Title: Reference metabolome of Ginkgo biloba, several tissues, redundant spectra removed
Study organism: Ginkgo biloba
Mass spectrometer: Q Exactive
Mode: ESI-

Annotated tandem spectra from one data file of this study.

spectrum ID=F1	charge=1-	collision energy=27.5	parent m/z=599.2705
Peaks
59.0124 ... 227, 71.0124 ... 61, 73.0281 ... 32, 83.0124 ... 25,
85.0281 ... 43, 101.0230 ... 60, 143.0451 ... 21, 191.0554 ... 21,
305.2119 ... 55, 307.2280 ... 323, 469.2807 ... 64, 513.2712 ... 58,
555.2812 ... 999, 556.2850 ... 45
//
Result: Likely formula C29H44O13 ([M-H]-, ion C29H43O13-). Estimated probability 0.94.
Peaks:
  305.2119 C19H29O3-
  307.2280 C19H31O3-
  469.2807 C25H41O8-
  513.2712 C26H41O10- (C3H2O3 lost)
  555.2812 C28H43O11- (CO2 lost)

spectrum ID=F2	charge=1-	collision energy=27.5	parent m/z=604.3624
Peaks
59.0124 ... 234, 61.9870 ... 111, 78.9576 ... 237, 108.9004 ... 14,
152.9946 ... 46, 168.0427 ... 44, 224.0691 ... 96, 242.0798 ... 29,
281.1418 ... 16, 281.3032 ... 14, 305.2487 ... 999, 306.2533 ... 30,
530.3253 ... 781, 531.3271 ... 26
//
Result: Ion formula C30H55NO9P-; adduct and structure open. Likely class: Glycerophospholipids. Estimated probability 0.96.
Peaks:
  168.0427 C4H11NO4P-
  224.0691 C7H15NO5P-
  305.2487 C20H33O2-
  530.3253 C27H49NO7P- (C3H6O2 lost)

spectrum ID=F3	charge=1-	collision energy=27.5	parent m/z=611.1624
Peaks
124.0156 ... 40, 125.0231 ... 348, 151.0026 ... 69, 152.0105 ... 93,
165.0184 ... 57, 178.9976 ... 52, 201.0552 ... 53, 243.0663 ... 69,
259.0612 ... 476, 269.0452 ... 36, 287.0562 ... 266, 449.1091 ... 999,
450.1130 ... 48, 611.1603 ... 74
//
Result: Likely formula C27H32O16 ([M-H]-, ion C27H31O16-). Estimated probability 0.97.
Peaks:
  201.0552 C12H9O3-
  243.0663 C14H11O4-
  259.0612 C14H11O5-
  287.0562 C15H11O6-
  449.1091 C21H21O11-
  611.1603 precursor

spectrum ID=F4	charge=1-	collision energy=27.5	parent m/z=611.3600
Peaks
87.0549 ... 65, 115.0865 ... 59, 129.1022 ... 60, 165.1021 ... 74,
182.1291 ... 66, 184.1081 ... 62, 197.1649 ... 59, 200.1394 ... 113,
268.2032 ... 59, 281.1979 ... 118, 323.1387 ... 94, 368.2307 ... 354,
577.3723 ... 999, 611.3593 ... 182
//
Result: Likely formula C29H52N6O6S ([M-H]-, ion C29H51N6O6S-). Likely class: Carboxylic acids and derivatives. Estimated probability 0.99.
Peaks:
  268.2032 C14H26N3O2-
  368.2307 C17H30N5O4-
  577.3723 C29H49N6O6- (H2S lost)
  611.3593 precursor

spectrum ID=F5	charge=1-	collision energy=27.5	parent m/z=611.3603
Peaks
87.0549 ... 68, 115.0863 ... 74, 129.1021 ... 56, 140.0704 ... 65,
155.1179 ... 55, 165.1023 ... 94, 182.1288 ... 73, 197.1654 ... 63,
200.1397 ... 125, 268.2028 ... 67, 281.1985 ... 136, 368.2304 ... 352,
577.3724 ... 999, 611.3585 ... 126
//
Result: Likely formula C29H52N6O6S ([M-H]-, ion C29H51N6O6S-). Likely class: Carboxylic acids and derivatives. Estimated probability 0.99.
Peaks:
  197.1654 C11H21N2O-
  268.2028 C14H26N3O2-
  281.1985 C14H25N4O2-
  368.2304 C17H30N5O4-
  577.3724 C29H49N6O6- (H2S lost)
  611.3585 precursor

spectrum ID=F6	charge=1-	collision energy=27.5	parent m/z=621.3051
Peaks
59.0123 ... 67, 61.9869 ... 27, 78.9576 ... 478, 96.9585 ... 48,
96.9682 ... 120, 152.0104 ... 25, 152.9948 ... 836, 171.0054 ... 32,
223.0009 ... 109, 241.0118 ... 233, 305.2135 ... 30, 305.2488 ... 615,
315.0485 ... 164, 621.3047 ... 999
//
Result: Level 3: LPI 20:3 | C29H51O12P | [M-H]-.
Peaks:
  223.0009 C6H8O7P-
  241.0118 C6H10O8P-
  305.2488 C20H33O2-
  315.0485 C9H16O10P-
  621.3047 precursor

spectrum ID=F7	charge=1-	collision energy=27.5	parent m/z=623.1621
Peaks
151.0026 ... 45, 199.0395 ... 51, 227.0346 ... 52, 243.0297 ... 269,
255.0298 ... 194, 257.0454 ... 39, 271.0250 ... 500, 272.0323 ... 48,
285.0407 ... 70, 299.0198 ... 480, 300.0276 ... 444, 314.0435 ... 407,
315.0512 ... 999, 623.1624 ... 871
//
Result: [M-H]- of isorhamnetin-3-O-rutinoside (C28H32O16); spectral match. COc1cc(-c2oc3cc(O)cc(O)c3c(=O)c2OC2OC(COC3OC(C)C(O)C(O)C3O)C(O)C(O)C2O)ccc1O Alternative with the same formula: COc1cc(-c2oc3cc(O)cc(O)c3c(=O)c2OCC2OC(OC3OC(C)C(O)C(O)C3O)C(O)C(O)C2O)ccc1O. Compound class: Phenylpropanoids and polyketides / Flavonoids.
Peaks:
  199.0395 C12H7O3-
  227.0346 C13H7O4-
  243.0297 C13H7O5-
  257.0454 C14H9O5-
  285.0407 C15H9O6-
  300.0276 C15H8O7-•
  314.0435 C16H10O7-•
  315.0512 C16H11O7-
  623.1624 precursor

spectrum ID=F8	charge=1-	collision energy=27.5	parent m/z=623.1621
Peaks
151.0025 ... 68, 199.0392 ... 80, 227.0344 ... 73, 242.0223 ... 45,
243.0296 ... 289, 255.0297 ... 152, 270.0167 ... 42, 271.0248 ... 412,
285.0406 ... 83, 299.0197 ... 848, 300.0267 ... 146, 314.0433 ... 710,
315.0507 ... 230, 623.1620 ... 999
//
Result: isorhamnetin-3-O-rutinoside, COc1cc(-c2oc3cc(O)cc(O)c3c(=O)c2OC2OC(COC3OC(C)C(O)C(O)C3O)C(O)C(O)C2O)ccc1O or a close isomer (C28H32O16, [M-H]-). Likely class: Flavonoids. Estimated probability 0.99.
Peaks:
  227.0344 C13H7O4-
  243.0296 C13H7O5-
  285.0406 C15H9O6-
  314.0433 C16H10O7-•
  315.0507 C16H11O7-
  623.1620 precursor
Possible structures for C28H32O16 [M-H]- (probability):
  0.49 isorhamnetin-3-O-rutinoside, COc1cc(-c2oc3cc(O)cc(O)c3c(=O)c2OC2OC(COC3OC(C)C(O)C(O)C3O)C(O)C(O)C2O)ccc1O
  0.08 Isorhamnetin 3-O-neohesperidoside, COc1cc(-c2oc3cc(O)cc(O)c3c(=O)c2OC2OC(CO)C(O)C(O)C2OC2OC(C)C(O)C(O)C2O)ccc1O
  0.05 COc1cc(-c2oc3cc(O)cc(O)c3c(=O)c2OC2OC(CO)C(OC3OC(C)C(O)C(O)C3O)C(O)C2O)ccc1O
  0.38 none of these

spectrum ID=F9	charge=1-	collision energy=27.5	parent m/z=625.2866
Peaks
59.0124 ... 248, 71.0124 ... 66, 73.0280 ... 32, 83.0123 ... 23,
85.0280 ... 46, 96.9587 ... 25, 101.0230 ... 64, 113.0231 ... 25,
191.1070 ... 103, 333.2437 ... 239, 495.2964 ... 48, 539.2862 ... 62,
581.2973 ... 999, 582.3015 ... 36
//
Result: Likely formula C31H46O13 ([M-H]-, ion C31H45O13-). Estimated probability 0.98.
Peaks:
  191.1070 C12H15O2-
  333.2437 C21H33O3-
  495.2964 C27H43O8-
  539.2862 C28H43O10- (C3H2O3 lost)
  581.2973 C30H45O11- (CO2 lost)

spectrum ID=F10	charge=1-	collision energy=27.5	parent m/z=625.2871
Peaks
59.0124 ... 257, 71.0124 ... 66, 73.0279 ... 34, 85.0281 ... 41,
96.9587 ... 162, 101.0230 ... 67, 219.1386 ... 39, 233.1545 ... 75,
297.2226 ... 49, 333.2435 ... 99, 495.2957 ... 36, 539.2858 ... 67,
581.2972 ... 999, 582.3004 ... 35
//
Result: Likely formula C31H46O13 ([M-H]-, ion C31H45O13-). Estimated probability 0.98.
Peaks:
  233.1545 C15H21O2-
  297.2226 C21H29O-
  333.2435 C21H33O3-
  539.2858 C28H43O10- (C3H2O3 lost)
  581.2972 C30H45O11- (CO2 lost)

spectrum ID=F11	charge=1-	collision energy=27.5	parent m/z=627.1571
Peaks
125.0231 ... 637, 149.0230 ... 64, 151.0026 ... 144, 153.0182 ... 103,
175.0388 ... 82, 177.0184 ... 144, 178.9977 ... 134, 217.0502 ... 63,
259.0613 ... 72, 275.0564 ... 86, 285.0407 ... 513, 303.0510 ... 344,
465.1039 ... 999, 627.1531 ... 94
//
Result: Likely formula C27H32O17 ([M-H]-, ion C27H31O17-). Estimated probability 1.00.
Peaks:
  217.0502 C12H9O4-
  259.0613 C14H11O5-
  275.0564 C14H11O6-
  285.0407 C15H9O6-
  303.0510 C15H11O7-
  465.1039 C21H21O12-
  627.1531 precursor

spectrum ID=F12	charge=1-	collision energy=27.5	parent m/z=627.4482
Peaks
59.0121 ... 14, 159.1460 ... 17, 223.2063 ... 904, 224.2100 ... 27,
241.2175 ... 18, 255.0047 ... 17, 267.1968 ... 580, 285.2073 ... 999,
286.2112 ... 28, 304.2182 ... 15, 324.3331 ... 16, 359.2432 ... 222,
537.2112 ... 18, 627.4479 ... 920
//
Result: Precursor ion composition C35H63O9-; no structure assigned.
Peaks:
  223.2063 C15H27O-
  267.1968 C16H27O3-
  285.2073 C16H29O4-
  359.2432 C19H35O6-
  627.4479 precursor

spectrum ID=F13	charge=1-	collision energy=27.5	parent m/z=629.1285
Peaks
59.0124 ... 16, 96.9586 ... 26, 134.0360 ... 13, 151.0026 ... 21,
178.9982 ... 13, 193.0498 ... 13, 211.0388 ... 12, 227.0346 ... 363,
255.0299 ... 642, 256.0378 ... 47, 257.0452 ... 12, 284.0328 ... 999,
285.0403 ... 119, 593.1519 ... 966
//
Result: kaempferol-3-O-rutinoside, CC1OC(OCC2OC(Oc3c(-c4ccc(O)cc4)oc4cc(O)cc(O)c4c3=O)C(O)C(O)C2O)C(O)C(O)C1O or a close isomer (C27H30O15, [M+Cl]-). Likely class: Flavonoids. Estimated probability 0.99.
Peaks:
  227.0346 C13H7O4-
  284.0328 C15H8O6-•
  285.0403 C15H9O6-
  593.1519 C27H29O15- (HCl lost)
Possible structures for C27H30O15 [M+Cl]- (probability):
  0.34 kaempferol-3-O-rutinoside, CC1OC(OCC2OC(Oc3c(-c4ccc(O)cc4)oc4cc(O)cc(O)c4c3=O)C(O)C(O)C2O)C(O)C(O)C1O
  0.07 Kaempferol-7-O-neohesperidoside, CC1OC(OC2C(Oc3cc(O)c4c(=O)c(O)c(-c5ccc(O)cc5)oc4c3)OC(CO)C(O)C2O)C(O)C(O)C1O
  0.06 Kaempferol-3-O-glucosyl(1-2)rhamnoside, CC1OC(Oc2c(-c3ccc(O)cc3)oc3cc(O)cc(O)c3c2=O)C(OC2OC(CO)C(O)C(O)C2O)C(O)C1O
  0.05 Multiflorin B, CC1OC(Oc2c(-c3ccc(O)cc3)oc3cc(O)cc(O)c3c2=O)C(O)C(O)C1OC1OC(CO)C(O)C(O)C1O
  0.05 kaempfenol-3-rham(4)-gluc, CC1OC(OC2C(CO)OC(Oc3c(-c4ccc(O)cc4)oc4cc(O)cc(O)c4c3=O)C(O)C2O)C(O)C(O)C1O
  0.43 none of these

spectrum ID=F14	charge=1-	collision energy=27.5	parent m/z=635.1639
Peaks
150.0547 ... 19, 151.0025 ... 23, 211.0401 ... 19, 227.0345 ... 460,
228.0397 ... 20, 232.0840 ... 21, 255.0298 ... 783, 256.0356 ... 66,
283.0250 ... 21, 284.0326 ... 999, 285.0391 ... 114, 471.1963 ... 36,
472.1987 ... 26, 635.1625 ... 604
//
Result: Likely formula C29H32O16 ([M-H]-, ion C29H31O16-). Likely class: Flavonoids. Estimated probability 1.00.
Peaks:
  227.0345 C13H7O4-
  284.0326 C15H8O6-•
  635.1625 precursor
Possible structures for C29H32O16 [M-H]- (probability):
  0.13 CC(=O)OCC1OC(Oc2c(-c3ccc(O)cc3)oc3cc(O)cc(O)c3c2=O)C(OC2OC(C)C(O)C(O)C2O)C(O)C1O (in silico)
  0.04 Multiflorin A, CC(=O)OCC1OC(OC2C(C)OC(Oc3c(-c4ccc(O)cc4)oc4cc(O)cc(O)c4c3=O)C(O)C2O)C(O)C(O)C1O
  0.83 none of these

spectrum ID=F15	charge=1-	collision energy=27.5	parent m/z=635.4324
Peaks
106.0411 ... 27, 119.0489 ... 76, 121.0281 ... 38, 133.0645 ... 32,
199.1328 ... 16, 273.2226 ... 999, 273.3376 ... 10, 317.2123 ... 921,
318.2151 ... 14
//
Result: Ion formula C40H59O6-; adduct and structure open. Likely class: Prenol lipids. Estimated probability 0.90.
Peaks:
  273.2226 C19H29O-
  317.2123 C20H29O3-

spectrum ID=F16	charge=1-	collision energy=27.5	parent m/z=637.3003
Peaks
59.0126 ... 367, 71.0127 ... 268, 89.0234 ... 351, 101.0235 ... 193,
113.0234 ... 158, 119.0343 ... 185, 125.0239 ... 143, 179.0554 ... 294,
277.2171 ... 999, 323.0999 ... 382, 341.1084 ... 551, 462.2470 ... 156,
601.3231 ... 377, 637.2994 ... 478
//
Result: Ion formula C30H50ClO12-; adduct and structure open. Estimated probability 0.95.
Peaks:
  119.0343 C4H7O4-
  125.0239 C6H5O3-
  179.0554 C6H11O6-
  277.2171 C18H29O2-
  341.1084 C12H21O11-
  462.2470 C22H38O10-•
  601.3231 C30H49O12- (HCl lost)
  637.2994 precursor

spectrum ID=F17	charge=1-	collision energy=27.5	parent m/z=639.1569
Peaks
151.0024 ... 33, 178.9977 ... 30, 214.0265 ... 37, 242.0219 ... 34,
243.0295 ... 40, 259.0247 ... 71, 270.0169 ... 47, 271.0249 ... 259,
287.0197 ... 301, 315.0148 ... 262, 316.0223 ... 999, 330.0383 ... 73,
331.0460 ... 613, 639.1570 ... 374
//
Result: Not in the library, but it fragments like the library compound (COc1cc(-c2oc3cc(O)cc(O)c3c(=O)c2OCC2OC(OC3OC(C)C(O)C(O)C3O)C(O)C(O)C2O)ccc1O) offset by +15.9949 = +O. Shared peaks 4, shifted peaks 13. So [M-H]- of C28H32O17. Most simply an extra oxygen (hydroxylated or oxidized form), position undetermined. The scaffold is a hypothesis.
Peaks:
  243.0295 C13H7O5-
  259.0247 C13H7O6-
  316.0223 C15H8O8-•
  331.0460 C16H11O8-
  639.1570 precursor

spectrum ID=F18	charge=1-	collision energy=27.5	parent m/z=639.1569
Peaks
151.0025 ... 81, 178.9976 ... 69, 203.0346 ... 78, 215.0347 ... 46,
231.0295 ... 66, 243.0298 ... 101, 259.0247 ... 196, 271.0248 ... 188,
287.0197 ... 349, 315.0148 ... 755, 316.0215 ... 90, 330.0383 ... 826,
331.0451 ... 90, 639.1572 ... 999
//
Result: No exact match. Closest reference: Isorhamnetin 3-O-neohesperidoside, COc1cc(-c2oc3cc(O)cc(O)c3c(=O)c2OC2OC(CO)C(O)C(O)C2OC2OC(C)C(O)C(O)C2O)ccc1O ([M-H]- 623.1618), shifted by +15.9949 (+O). (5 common, 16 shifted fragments) That gives C28H32O17 ([M-H]-). Probably an extra oxygen (hydroxylated or oxidized form); the site is not known. The scaffold is a hypothesis.
Peaks:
  203.0346 C11H7O4-
  215.0347 C12H7O4-
  231.0295 C12H7O5-
  243.0298 C13H7O5-
  259.0247 C13H7O6-
  330.0383 C16H10O8-•
  639.1572 precursor

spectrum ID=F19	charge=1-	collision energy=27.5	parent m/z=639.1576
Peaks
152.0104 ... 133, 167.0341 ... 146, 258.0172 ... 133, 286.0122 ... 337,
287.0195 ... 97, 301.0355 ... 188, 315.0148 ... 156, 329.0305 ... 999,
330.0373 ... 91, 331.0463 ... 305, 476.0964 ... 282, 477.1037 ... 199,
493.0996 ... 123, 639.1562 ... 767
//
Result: Likely formula C28H32O17 ([M-H]-, ion C28H31O17-). Estimated probability 0.98.
Peaks:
  301.0355 C15H9O7-
  329.0305 C16H9O8-
  331.0463 C16H11O8-
  476.0964 C22H20O12-•
  477.1037 C22H21O12-
  493.0996 C22H21O13-
  639.1562 precursor

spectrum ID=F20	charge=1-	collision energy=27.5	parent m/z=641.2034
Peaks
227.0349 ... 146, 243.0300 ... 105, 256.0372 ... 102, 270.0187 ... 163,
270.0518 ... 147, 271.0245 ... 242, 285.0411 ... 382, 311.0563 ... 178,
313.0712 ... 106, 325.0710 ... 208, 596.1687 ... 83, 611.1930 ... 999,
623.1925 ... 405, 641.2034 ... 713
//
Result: Formula C26H32F2N6O11 ([M-H]-), rings plus double bonds: 13. No structure assigned.
Peaks:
  270.0187 C6H6F2N3O7-
  270.0518 C13H8N3O4-
  611.1930 C25H29F2N6O10- (CH2O lost)
  623.1925 C26H29F2N6O10- (H2O lost)
  641.2034 precursor
